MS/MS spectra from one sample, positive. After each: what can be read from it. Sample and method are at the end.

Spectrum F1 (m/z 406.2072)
strong (>30%): 131.0857 [C10H11+] 209.1174 [C12H17O3+ (loss of C6H15NO6)]
medium (5-30%): 71.0499 [C4H7O+] 79.0550 [C6H7+] 91.0549 [C7H7+] 93.0704 [C7H9+] 105.0704 [C8H9+] 107.0860 [C8H11+] 121.0287 [C7H5O2+] 121.0651 [C8H9O+] 121.1015 [C9H13+] 124.0397 145.1012 [C11H13+] 149.0961 [C10H13O+] 153.0550 [C8H9O3+] 163.1114 [C11H15O+] 191.1067 [C12H15O2+]
weak (<5%): 107.0496 119.0854 [C9H11+] 139.0388 [C7H7O3+] 209.0835 210.1208
Annotation: Ion C18H32NO9+, likely [M+NH4]+ of C18H28O9; structure open. Class: Fatty Acyls. Estimated probability 0.96. Collision energy 27.5.
Structure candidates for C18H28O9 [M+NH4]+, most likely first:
14% CC=CC(CC1C(=O)CCC1CC(=O)O)OC1OC(CO)C(O)C(O)C1O
14% beta-Glucopyranosyl-11-hydroxyjasmonic acid, CC(C=CCC1C(=O)CCC1CC(=O)O)OC1OC(CO)C(O)C(O)C1O
9% O=C(O)CC1CCC(=O)C1CCC=CCOC1OC(CO)C(O)C(O)C1O
5% O=C(O)CC1CCC(=O)C1CC=CCCOC1C(CO)OC(O)C(O)C1O
58% something else

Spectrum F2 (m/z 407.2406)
strong (>30%): 389.2296 [C21H34NaO5+ (loss of H2O)] 407.2404 [precursor]
weak (<5%): 62.9825 307.1521 390.2336
Annotation: Ion C21H36NaO6+, likely [M+Na]+ of C21H36O6; structure open. Estimated probability 0.95. Collision energy 27.5.

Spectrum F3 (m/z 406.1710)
strong (>30%): 147.0440 [C9H7O2+] 165.0548 [C9H9O3+] 209.0808 [C11H13O4+ (loss of C6H15NO6)] 227.0913 [C11H15O5+ (loss of C6H13NO5)]
medium (5-30%): 85.0290 [C4H5O2+] 119.0494 [C8H7O+] 139.0388 [C7H7O3+] 149.0597 [C9H9O2+] 163.0754 [C10H11O2+] 191.0704 [C11H11O3+] 259.1116
weak (<5%): 69.0343 81.0706 [C6H9+] 84.0451 97.0290 111.0442 135.0804 153.0545 156.0845 163.0390 167.0707 210.0846
Annotation: Ion C17H28NO10+, likely [M+NH4]+ of C17H24O10; structure open. Estimated probability 1.00. Collision energy 27.5.

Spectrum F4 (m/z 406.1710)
strong (>30%): 139.0754 [C8H11O2+] 151.0755 [C9H11O2+] 167.0704 [C9H11O3+] 191.1067 209.0810 [C11H13O4+ (loss of C6H15NO6)]
medium (5-30%): 85.0290 [C4H5O2+] 107.0494 [C7H7O+] 137.0598 [C8H9O2+] 139.0393 [C7H7O3+] 152.0469 166.0625 [C9H10O3+•] 181.0860 [C10H13O3+] 209.1165 210.0840 227.0916 [C11H15O5+ (loss of C6H13NO5)] 227.1269
weak (<5%): 71.0498 121.0650 [C8H9O+] 125.0598 [C7H9O2+] 227.1645
Annotation: Level 3: related to the [M+NH4]+ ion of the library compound, COc1c(CCC(=O)O)cccc1OC1OC(CO)C(O)C(O)C1O, with +CH2O (+30.0106 Da). (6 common, 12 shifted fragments) Ion C17H28NO10+, neutral C17H24O10. The scaffold is a hypothesis. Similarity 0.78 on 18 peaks. Collision energy 27.5.

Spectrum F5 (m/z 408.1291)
strong (>30%): 106.0292 [C6H4NO+] 109.0288 [C6H5O2+] 124.0395 [C6H6NO2+] 268.0816 [C12H14NO6+ (loss of C7H8O3)]
medium (5-30%): 69.0344 78.0346 [C5H4N+] 81.0342 [C5H5O+] 85.0290 [C4H5O2+] 127.0391 [C6H7O3+] 141.0547 [C7H9O3+] 250.0712 [C12H12NO5+ (loss of C7H10O4)] 408.1275 [precursor]
weak (<5%): 96.0450 [C5H6NO+] 97.0290 [C5H5O2+] 346.2232
Annotation: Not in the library, but it fragments like Poliothrysoside (O=C(OCC1OC(Oc2ccc(O)cc2CO)C(O)C(O)C1O)c1ccccc1) offset by +0.9952 = +N -CH. 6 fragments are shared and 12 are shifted. That gives C19H21NO9 ([M+H]+). The link is tentative. Collision energy 27.5.

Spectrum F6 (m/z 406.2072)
strong (>30%): 137.0597 151.0753 191.1067 [C12H15O2+] 209.1171 [C12H17O3+ (loss of C6H15NO6)] 227.1277 [C12H19O4+ (loss of C6H13NO5)]
medium (5-30%): 71.0499 [C4H7O+] 85.0290 [C4H5O2+] 85.0654 [C5H9O+] 93.0705 [C7H9+] 121.0650 [C8H9O+] 131.0855 [C10H11+] 145.1010 [C11H13+] 149.0962 [C10H13O+] 163.0751 163.1118 [C11H15O+] 167.0704 167.1063 [C10H15O2+]
weak (<5%): 91.0548 [C7H7+] 107.0860 [C8H11+] 119.0859 [C9H11+] 121.1014 [C9H13+] 139.0754
Annotation: C18H28O9, [M+NH4]+: 12:4+3O fatty acyl hexoside or an isomer (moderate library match). C1(CO)OC(OCCC=CCC2C(=O)CCC2CC(=O)O)C(O)C(O)C1O. (Fatty Acyls). Collision energy 27.5.

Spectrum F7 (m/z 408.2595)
strong (>30%): 175.1482 [C13H19+] 193.1587 [C13H21O+] 211.1694 [C13H23O2+ (loss of C6H15NO6)]
medium (5-30%): 69.0708 [C5H9+] 71.0499 [C4H7O+] 81.0707 [C6H9+] 83.0863 [C6H11+] 85.0290 [C4H5O2+] 93.0702 [C7H9+] 95.0861 [C7H11+] 97.0654 [C6H9O+] 107.0861 [C8H11+] 109.0651 [C7H9O+] 109.1015 [C8H13+] 115.0756 119.0860 [C9H11+] 121.1021 [C9H13+] 123.1172 [C9H15+] 133.1013 [C10H13+] 135.1170 [C10H15+] 137.0964 [C9H13O+] 149.1322 [C11H17+]
Annotation: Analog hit: a known compound | CC(=O)CCC1=C(C)C(OC2OC(CO)C(O)C(O)C2O)C(O)CC1(C)C | [M+NH4]+ | delta +2.0157 | +H2. (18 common, 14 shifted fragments) That gives C19H34O8 ([M+NH4]+). Treat the relationship as a lead only. Collision energy 27.5.

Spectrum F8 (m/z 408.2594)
strong (>30%): 133.1013 [C10H13+] 175.1482 [C13H19+] 193.1588 [C13H21O+] 211.1695 [C13H23O2+ (loss of C6H15NO6)]
medium (5-30%): 67.0551 [C5H7+] 69.0707 [C5H9+] 71.0500 [C4H7O+] 81.0707 [C6H9+] 83.0863 [C6H11+] 85.0291 [C4H5O2+] 93.0704 [C7H9+] 95.0861 [C7H11+] 97.0651 [C6H9O+] 105.0704 [C8H9+] 107.0859 [C8H11+] 109.0652 [C7H9O+] 109.1016 [C8H13+] 119.0856 [C9H11+] 121.1014 [C9H13+] 123.1169 [C9H15+] 135.1169 [C10H15+] 149.1324 [C11H17+]
Annotation: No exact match. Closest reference: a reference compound, CC(=O)CCC1=C(C)C(OC2OC(CO)C(O)C(O)C2O)C(O)CC1(C)C ([M+NH4]+ 406.2435), shifted by +2.0157 (+H2). (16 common, 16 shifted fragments) So [M+NH4]+ of C19H34O8. Treat the relationship as a lead only. Collision energy 27.5.

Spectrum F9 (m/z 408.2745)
strong (>30%): 139.0754 [C8H11O2+] 167.0703 [C9H11O3+] 183.0652 [C9H11O4+] 331.2267 [C21H31O3+ (loss of C2H7NO2)]
medium (5-30%): 55.0551 [C4H7+] 67.0550 [C5H7+] 79.0549 [C6H7+] 81.0706 [C6H9+] 95.0860 [C7H11+] 109.1016 [C8H13+] 137.0598 [C8H9O2+] 151.0755 [C9H11O2+] 153.0546 [C8H9O3+] 155.0704 [C8H11O3+] 168.0419 193.0858 [C11H13O3+] 201.0909 [C13H13O2+] 207.1016 [C12H15O3+] 225.0757 [C11H13O5+ (loss of C12H25N)] 235.1329 [C14H19O3+ (loss of C9H19NO2)] 299.2006 [C20H27O2+ (loss of C3H11NO3)] 313.2160 [C21H29O2+ (loss of C2H9NO3)]
Annotation: Ion C23H38NO5+, likely [M+NH4]+ of C23H34O5; structure open. Estimated probability 0.96. Collision energy 27.5.

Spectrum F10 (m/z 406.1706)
strong (>30%): 147.0441 [C9H7O2+] 165.0548 [C9H9O3+] 209.0808 [C11H13O4+ (loss of C6H15NO6)] 227.0914 [C11H15O5+ (loss of C6H13NO5)]
medium (5-30%): 85.0290 [C4H5O2+] 119.0493 [C8H7O+] 139.0390 [C7H7O3+] 149.0596 [C9H9O2+] 163.0754 [C10H11O2+] 191.0704 [C11H11O3+] 259.1114
weak (<5%): 69.0342 111.0444 [C6H7O2+] 135.0806 163.0396 [C9H7O3+] 210.0841 228.0948
Annotation: Ion C17H28NO10+, likely [M+NH4]+ of C17H24O10; structure open. Estimated probability 1.00. Collision energy 27.5.

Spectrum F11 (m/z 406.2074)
strong (>30%): 131.0857 [C10H11+] 191.1432 [C13H19O+] 209.1172 [C12H17O3+ (loss of C6H15NO6)]
medium (5-30%): 71.0500 [C4H7O+] 79.0549 [C6H7+] 91.0547 [C7H7+] 93.0704 [C7H9+] 105.0702 [C8H9+] 107.0859 [C8H11+] 119.0858 [C9H11+] 121.0653 [C8H9O+] 121.1015 [C9H13+] 133.1015 [C10H13+] 145.1012 [C11H13+] 147.1167 [C11H15+] 149.0961 [C10H13O+] 149.1325 [C11H17+] 163.1118 [C11H15O+] 163.1482 [C12H19+] 173.1327 [C13H17+] 191.1068 [C12H15O2+] 259.1109
Annotation: Ion C18H32NO9+, likely [M+NH4]+ of C18H28O9; structure open. Class: Fatty Acyls. Estimated probability 0.91. Collision energy 27.5.
Structure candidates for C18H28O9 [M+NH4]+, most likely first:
14% CC=CC(CC1C(=O)CCC1CC(=O)O)OC1OC(CO)C(O)C(O)C1O
14% beta-Glucopyranosyl-11-hydroxyjasmonic acid, CC(C=CCC1C(=O)CCC1CC(=O)O)OC1OC(CO)C(O)C(O)C1O
9% O=C(O)CC1CCC(=O)C1CCC=CCOC1OC(CO)C(O)C(O)C1O
5% O=C(O)CC1CCC(=O)C1CC=CCCOC1C(CO)OC(O)C(O)C1O
58% something else

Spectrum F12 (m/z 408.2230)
strong (>30%): 106.0291 109.0287 [C6H5O2+] 124.0395 133.1012 [C10H13+] 175.1118 [C12H15O+] 193.1224 [C12H17O2+] 211.1329 [C12H19O3+ (loss of C6H15NO6)] 229.1434 [C12H21O4+ (loss of C6H13NO5)] 268.0813
medium (5-30%): 69.0706 [C5H9+] 71.0500 [C4H7O+] 78.0345 81.0341 [C5H5O+] 85.0290 [C4H5O2+] 91.0548 [C7H7+] 105.0702 [C8H9+] 119.0859 [C9H11+] 131.0858 [C10H11+] 141.0545 [C7H9O3+] 147.1168 [C11H15+] 157.1012 [C12H13+] 250.0709
Annotation: Ion formula C18H34NO9+; adduct and structure open. Estimated probability 1.00. Collision energy 27.5.

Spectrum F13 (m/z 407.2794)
strong (>30%): 153.0547 [C8H9O3+] 193.0861 [C11H13O3+]
medium (5-30%): 67.0551 [C5H7+] 69.0706 [C5H9+] 81.0704 [C6H9+] 89.0602 95.0859 [C7H11+] 107.0494 [C7H7O+] 119.0495 [C8H7O+] 125.0598 [C7H9O2+] 137.0598 [C8H9O2+] 147.0438 [C9H7O2+] 161.0598 [C10H9O2+] 163.0756 [C10H11O2+] 177.0913 [C11H13O2+] 179.0701 [C10H11O3+] 181.0857 [C10H13O3+] 221.0810 [C12H13O4+ (loss of C12H26O)] 235.0960 [C13H15O4+ (loss of C11H24O)] 345.2423 [C22H33O3+ (loss of C2H6O2)] 347.2578 [C22H35O3+ (loss of C2H4O2)] 389.2678 [C24H37O4+ (loss of H2O)]
Annotation: Ion formula C24H39O5+; adduct and structure open. Estimated probability 0.99. Collision energy 27.5.

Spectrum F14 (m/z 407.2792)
strong (>30%): 149.0234 [C8H5O3+]
medium (5-30%): 57.0708 [C4H9+] 69.0707 [C5H9+] 71.0863 [C5H11+] 111.1173 [C8H15+] 167.0340 [C8H7O4+] 349.2738 [C22H37O3+ (loss of C2H2O2)]
weak (<5%): 55.0550 121.0288 [C7H5O2+] 129.1275
Annotation: Ion C24H39O5+, likely [M+H]+ of C24H38O5; structure open. Class: Benzene and substituted derivatives. Estimated probability 0.96. Collision energy 27.5.

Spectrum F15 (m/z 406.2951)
strong (>30%): 137.0596 [C8H9O2+] 329.2472 [C22H33O2+ (loss of C2H7NO2)]
medium (5-30%): 55.0551 [C4H7+] 69.0706 [C5H9+] 81.0705 [C6H9+] 163.0754 [C10H11O2+] 175.0752 [C11H11O2+] 179.0702 [C10H11O3+] 203.1066 [C13H15O2+] 205.1226 [C13H17O2+] 217.1224 [C14H17O2+ (loss of C10H23NO2)] 347.2581 [C22H35O3+ (loss of C2H5NO)] 371.2580 [C24H35O3+ (loss of H2O + NH3)] 389.2679 [C24H37O4+ (loss of NH3)]
weak (<5%): 67.0550 83.0862 [C6H11+] 95.0860 97.1016 139.0750 189.0910 193.0862 330.2511
Annotation: Ion formula C24H40NO4+; adduct and structure open. Class: Phenol esters. Estimated probability 1.00. Collision energy 27.5.

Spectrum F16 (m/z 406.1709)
strong (>30%): 167.0703 [C9H11O3+] 209.0808 [C11H13O4+ (loss of C6H15NO6)]
medium (5-30%): 85.0290 [C4H5O2+] 133.1012 [C10H13+] 139.0754 [C8H11O2+] 151.1118 166.0626 173.1325 181.0859 [C10H13O3+] 191.1431 209.1532 227.0913 [C11H15O5+ (loss of C6H13NO5)]
weak (<5%): 95.0860 107.0493 [C7H7O+] 121.0650 [C8H9O+] 121.1015 124.0520 168.0740 177.0548 [C10H9O3+] 210.0843
Annotation: Level 3: related to the [M+NH4]+ ion of a known compound, COc1c(CCC(=O)O)cccc1OC1OC(CO)C(O)C(O)C1O, with +CH2O (+30.0106 Da). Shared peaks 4, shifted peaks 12. Ion C17H28NO10+, neutral C17H24O10. The formula is firmer than the structure. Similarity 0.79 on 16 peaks. Collision energy 27.5.

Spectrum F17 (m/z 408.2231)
strong (>30%): 133.1013 [C10H13+] 151.1118 [C10H15O+] 211.1329 [C12H19O3+ (loss of C6H15NO6)]
medium (5-30%): 69.0706 [C5H9+] 81.0707 [C6H9+] 85.0291 [C4H5O2+] 91.0547 [C7H7+] 93.0704 [C7H9+] 105.0704 [C8H9+] 109.0653 [C7H9O+] 139.0388 147.1169 [C11H15+] 155.0703 175.1120 [C12H15O+] 193.1225 [C12H17O2+] 229.1435 [C12H21O4+ (loss of C6H13NO5)]
weak (<5%): 95.0496 [C6H7O+] 107.0858 [C8H11+] 137.0596 [C8H9O2+] 140.0426 212.1363 331.0922
Annotation: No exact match. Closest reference: a known compound, CC(=O)CCC1=C(C)C(OC2OC(CO)C(O)C(O)C2O)C(O)CC1(C)C ([M+NH4]+ 406.2435), shifted by +1.9793 (+O -CH2). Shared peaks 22, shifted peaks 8. Ion C18H34NO9+, neutral C18H30O9. The scaffold is a hypothesis. Collision energy 27.5.

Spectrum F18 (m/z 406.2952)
strong (>30%): 137.0597 [C8H9O2+] 329.2473 [C22H33O2+ (loss of C2H7NO2)]
medium (5-30%): 69.0707 [C5H9+] 81.0705 [C6H9+] 163.0755 [C10H11O2+] 175.0754 [C11H11O2+] 179.0702 [C10H11O3+] 203.1066 [C13H15O2+] 205.1224 [C13H17O2+] 217.1222 [C14H17O2+ (loss of C10H23NO2)] 347.2580 [C22H35O3+ (loss of C2H5NO)]
weak (<5%): 55.0551 83.0862 189.0908 371.2579 [C24H35O3+ (loss of H2O + NH3)] 389.2683 [C24H37O4+ (loss of NH3)]
Annotation: Ion formula C24H40NO4+; adduct and structure open. Class: Phenol esters. Estimated probability 1.00. Collision energy 27.5.

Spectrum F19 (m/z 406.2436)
strong (>30%): 135.0805 [C9H11O+] 191.1431 [C13H19O+] 209.1536 [C13H21O2+ (loss of C6H15NO6)] 227.1640 [C13H23O3+ (loss of C6H13NO5)]
medium (5-30%): 79.0549 [C6H7+] 85.0291 [C4H5O2+] 93.0705 [C7H9+] 95.0496 [C6H7O+] 95.0861 [C7H11+] 97.0655 [C6H9O+] 105.0701 [C8H9+] 107.0862 [C8H11+] 109.0652 [C7H9O+] 119.0857 [C9H11+] 121.1013 [C9H13+] 133.1014 [C10H13+] 137.0961 [C9H13O+] 147.1170 [C11H15+] 149.1326 [C11H17+] 153.0910 [C9H13O2+] 155.1066 [C9H15O2+] 173.1325 [C13H17+]
Annotation: Ion C19H36NO8+, likely [M+NH4]+ of C19H32O8; structure open. Estimated probability 0.95. Collision energy 27.5.

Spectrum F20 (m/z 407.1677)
strong (>30%): 407.1670 [precursor]
weak (<5%): 95.0861 [C7H11+] 185.0422 [C6H10NaO5+] 191.1048 [C10H16NaO2+] 191.1797 [C14H23+] 243.0843 [C9H16NaO6+ (loss of C10H12O2)] 245.1149 [C13H18NaO3+ (loss of C6H10O5)]
Annotation: Ion formula C19H28NaO8+; adduct and structure open. Estimated probability 0.99. Collision energy 27.5.

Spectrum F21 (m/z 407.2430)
strong (>30%): 139.0753 [C8H11O2+] 167.0703 [C9H11O3+]
medium (5-30%): 55.0187 [C3H3O+] 67.0550 [C5H7+] 79.0549 [C6H7+] 81.0706 [C6H9+] 91.0548 [C7H7+] 95.0860 [C7H11+] 97.0652 [C6H9O+] 119.0856 [C9H11+] 133.1012 [C10H13+] 137.0598 [C8H9O2+] 153.0546 [C8H9O3+] 183.0655 [C9H11O4+] 193.0857 [C11H13O3+] 201.0910 [C13H13O2+] 233.1171 [C14H17O3+ (loss of C9H18O3)] 333.2060 [C20H29O4+ (loss of C3H6O2)] 347.2213 [C21H31O4+ (loss of C2H4O2)]
weak (<5%): 93.0705 [C7H9+] 109.0650 [C7H9O+] 175.1481 [C13H19+]
Annotation: Ion C23H35O6+, likely [M+H]+ of C23H34O6; structure open. Estimated probability 0.84. Collision energy 27.5.

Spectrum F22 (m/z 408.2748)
strong (>30%): 139.0391 [C7H7O3+] 149.0599 [C9H9O2+] 163.0756 [C10H11O2+] 289.2162 [C19H29O2+ (loss of C4H9NO3)] 307.2267 [C19H31O3+ (loss of C4H7NO2)] 349.2376 [C21H33O4+ (loss of C2H5NO)]
medium (5-30%): 55.0552 [C4H7+] 69.0708 [C5H9+] 111.0445 [C6H7O2+] 123.0444 [C7H7O2+] 181.0497 [C9H9O4+] 271.2058 [C19H27O+ (loss of C4H11NO4)] 290.2183
weak (<5%): 57.0707 [C4H9+] 71.0862 73.0291 [C3H5O2+] 81.0705 [C6H9+] 83.0861 89.0601 135.0807 [C9H11O+] 177.0910 408.2749 [precursor]
Annotation: Ion C23H38NO5+, likely [M+NH4]+ of C23H34O5; structure open. Estimated probability 0.95. Collision energy 27.5.

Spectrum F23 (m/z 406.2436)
strong (>30%): 81.0706 [C6H9+] 107.0859 [C8H11+] 109.0651 [C7H9O+] 121.1014 [C9H13+] 133.1013 [C10H13+] 191.1429 [C13H19O+] 209.1535 [C13H21O2+ (loss of C6H15NO6)]
medium (5-30%): 79.0549 [C6H7+] 83.0497 [C5H7O+] 85.0289 [C4H5O2+] 93.0705 [C7H9+] 95.0861 [C7H11+] 105.0702 [C8H9+] 109.1014 [C8H13+] 121.0286 [C7H5O2+] 125.0961 [C8H13O+] 135.1166 [C10H15+] 137.0960 [C9H13O+] 149.1324 [C11H17+] 163.1482 [C12H19+] 173.1325 [C13H17+] 259.1107
Annotation: Ion C19H36NO8+, likely [M+NH4]+ of C19H32O8; structure open. Class: Prenol lipids. Estimated probability 0.95. Collision energy 27.5.

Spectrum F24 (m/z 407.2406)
strong (>30%): 389.2296 [C21H34NaO5+ (loss of H2O)] 407.2404 [precursor]
weak (<5%): 62.9825 307.1521 390.2336
Annotation: Ion C21H36NaO6+, likely [M+Na]+ of C21H36O6; structure open. Estimated probability 0.95. Collision energy 27.5.

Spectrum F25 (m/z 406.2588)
strong (>30%): 162.1277 [C11H16N+] 292.1541 [C16H22NO4+ (loss of C7H14O)] 406.2586 [precursor]
medium (5-30%): 85.0290 [C4H5O2+] 93.0705 [C7H9+] 134.0964 [C9H12N+] 148.1120 [C10H14N+] 276.2325 [C18H30NO+ (loss of C5H6O4)] 308.1854 [C17H26NO4+ (loss of C6H10O)]
weak (<5%): 81.0704 [C6H9+] 107.0733 107.0857 [C8H11+] 119.0856 131.0335 135.1168 [C10H15+] 176.1430 [C12H18N+] 178.1588 278.1389 [C15H20NO4+ (loss of C8H16O)] 293.1573
Annotation: Ion formula C23H36NO5+; adduct and structure open. Estimated probability 0.96. Collision energy 27.5.

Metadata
Organism listed for the study: Ardisia japonica
MS platform: Q Exactive
Project: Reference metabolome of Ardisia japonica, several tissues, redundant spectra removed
